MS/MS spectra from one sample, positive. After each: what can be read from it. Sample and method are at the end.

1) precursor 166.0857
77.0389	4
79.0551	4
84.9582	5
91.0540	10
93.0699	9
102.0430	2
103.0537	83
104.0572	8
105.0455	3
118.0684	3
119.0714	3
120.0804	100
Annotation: Neutral formula C9H11NO2 ([M+H]+); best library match Phenylalanine, SMILES NC(Cc1ccccc1)C(=O)O. Class: Carboxylic acids and derivatives. RT = 28 s.
Fragment ions: 79.0551: C6H7+ from *c1ccccc1 | 91.0540: C7H7+ benzyl/tropylium | 93.0699: C7H9+ from *Cc1ccccc1 | 103.0537: C8H7+ (CH5NO2 lost) | 120.0804: C8H10N+ phenylalanine immonium

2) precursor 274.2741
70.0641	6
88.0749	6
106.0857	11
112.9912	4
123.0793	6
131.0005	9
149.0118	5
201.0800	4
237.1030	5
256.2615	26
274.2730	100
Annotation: Likely formula C16H35NO2 ([M+H]+, ion C16H36NO2+). Confidence 0.95. RT = 309 s.
Fragment ions: 70.0641: C4H8N+ | 88.0749: C4H10NO+ (C12H26O lost) | 106.0857: C4H12NO2+ (C12H24 lost) | 256.2615: C16H34NO+ (H2O lost) | 274.2730: precursor
Chance of each structure: 46% Lauryldiethanolamine, CCCCCCCCCCCCN(CCO)CCO as [M+H]+ | 10% Palmitic acid, CCCCCCCCCCCCCCCC(=O)O as [M+NH4]+ | 44% something else

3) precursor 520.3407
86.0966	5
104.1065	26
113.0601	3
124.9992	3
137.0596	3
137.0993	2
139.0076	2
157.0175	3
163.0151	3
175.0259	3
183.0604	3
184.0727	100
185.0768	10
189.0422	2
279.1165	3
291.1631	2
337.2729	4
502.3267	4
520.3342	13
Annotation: Lipid: LPC 18:2 (C26H50NO7P, [M+H]+). RT = 379 s.
Fragment ions: 86.0966: C5H12N+ | 104.1065: C5H14NO+ | 184.0727: C5H15NO4P+ | 337.2729: C21H37O3+ (C5H14NO4P lost) | 520.3342: precursor

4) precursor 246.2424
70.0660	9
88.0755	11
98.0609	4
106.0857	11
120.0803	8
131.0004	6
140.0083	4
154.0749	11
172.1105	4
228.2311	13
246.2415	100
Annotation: The ion is C14H32NO2+. Confidence 1.00. RT = 271 s.
Fragment ions: 70.0660: C4H8N+ (C10H24O2 lost) | 88.0755: C4H10NO+ (C10H22O lost) | 106.0857: C4H12NO2+ (C10H20 lost) | 228.2311: C14H30NO+ (H2O lost) | 246.2415: precursor
Chance of each structure: 30% Myristic acid, CCCCCCCCCCCCCC(=O)O as [M+NH4]+ | 8% 2-[decyl(2-hydroxyethyl)amino]ethanol, CCCCCCCCCCN(CCO)CCO as [M+H]+ | 62% something else

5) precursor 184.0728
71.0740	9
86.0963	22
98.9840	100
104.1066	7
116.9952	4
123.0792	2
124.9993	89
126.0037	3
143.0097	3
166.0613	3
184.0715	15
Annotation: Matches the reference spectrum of Phosphocholine. Formula C5H14NO4P, ion [M+H]+, structure C[N+](C)(C)CCOP(=O)([O-])O. Compound class: Organic nitrogen compounds / Organonitrogen compounds. RT = 16 s.
Fragment ions: 86.0963: C5H12N+ (H3PO4 lost) | 98.9840: H4O4P+ (C5H11N lost) | 104.1066: C5H14NO+ choline | 124.9993: C2H6O4P+ (C3H9N lost) | 166.0613: C5H13NO3P+ (H2O lost) | 184.0715: precursor

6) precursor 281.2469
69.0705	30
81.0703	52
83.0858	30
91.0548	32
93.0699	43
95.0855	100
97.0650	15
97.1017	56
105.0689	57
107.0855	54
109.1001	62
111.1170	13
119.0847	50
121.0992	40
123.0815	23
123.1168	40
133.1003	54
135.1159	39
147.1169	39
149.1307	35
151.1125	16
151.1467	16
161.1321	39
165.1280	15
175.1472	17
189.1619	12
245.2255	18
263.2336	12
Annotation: The ion is C18H33O2+. Likely class: Fatty Acyls. Confidence 1.00. RT = 480 s.
Fragment ions: 69.0705: C5H9+ | 81.0703: C6H9+ | 83.0858: C6H11+ (C12H22O2 lost) | 91.0548: C7H7+ (C11H26O2 lost) | 93.0699: C7H9+ (C11H24O2 lost) | 95.0855: C7H11+ (C11H22O2 lost) | 97.0650: C6H9O+ (C12H24O lost) | 97.1017: C7H13+ (C11H20O2 lost) | 105.0689: C8H9+ (C10H24O2 lost) | 107.0855: C8H11+ (C10H22O2 lost) | 109.1001: C8H13+ (C10H20O2 lost) | 111.1170: C8H15+ (C10H18O2 lost) | 119.0847: C9H11+ (C9H22O2 lost) | 123.1168: C9H15+ (C9H18O2 lost) | 133.1003: C10H13+ (C8H20O2 lost) | 135.1159: C10H15+ (C8H18O2 lost) | 147.1169: C11H15+ (C7H18O2 lost) | 151.1125: C10H15O+ (C8H18O lost) | 151.1467: C11H19+ (C7H14O2 lost) | 165.1280: C11H17O+ (C7H16O lost) | 245.2255: C18H29+ (2 H2O lost)

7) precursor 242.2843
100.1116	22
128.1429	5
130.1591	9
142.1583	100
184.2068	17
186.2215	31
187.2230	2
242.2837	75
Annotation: Level 2: Tetrabutylammonium | C16H36N | [M]+ | C(CC)C[N+](CCCC)(CCCC)CCCC. Belongs to Organic nitrogen compounds > Organonitrogen compounds. RT = 727 s.
Fragment ions: 100.1116: C6H14N+ (C10H22 lost) | 128.1429: C8H18N+ (C8H18 lost) | 130.1591: C8H20N+ (C8H16 lost) | 142.1583: C9H20N+ (C7H16 lost) | 184.2068: C12H26N+ (C4H10 lost) | 186.2215: C12H28N+ (C4H8 lost) | 242.2837: precursor

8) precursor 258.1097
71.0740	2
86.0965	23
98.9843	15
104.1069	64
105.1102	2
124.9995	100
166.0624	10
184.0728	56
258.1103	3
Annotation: Level 2: Glycero-3-phosphocholine | C8H20NO6P | [M+H]+ | C[N+](C)(C)CCOP(=O)([O-])OCC(O)CO. Compound class: Glycerophospholipids. RT = 16 s.
Fragment ions: 86.0965: C5H12N+ (C3H9O6P lost) | 98.9843: H4O4P+ (C8H17NO2 lost) | 104.1069: C5H14NO+ choline | 124.9995: C2H6O4P+ (C6H15NO2 lost) | 166.0624: C5H13NO3P+ from *P(=O)([O-])OCC[N+](C)(C)C | 184.0728: C5H15NO4P+ phosphocholine head group | 258.1103: precursor

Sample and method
Sample origin: Homo sapiens
MS platform: maXis
This injection: clinical group: preterm infant; material: milk feed; method: C18 RP-UHPLC, positive mode, Bruker maXis
Title: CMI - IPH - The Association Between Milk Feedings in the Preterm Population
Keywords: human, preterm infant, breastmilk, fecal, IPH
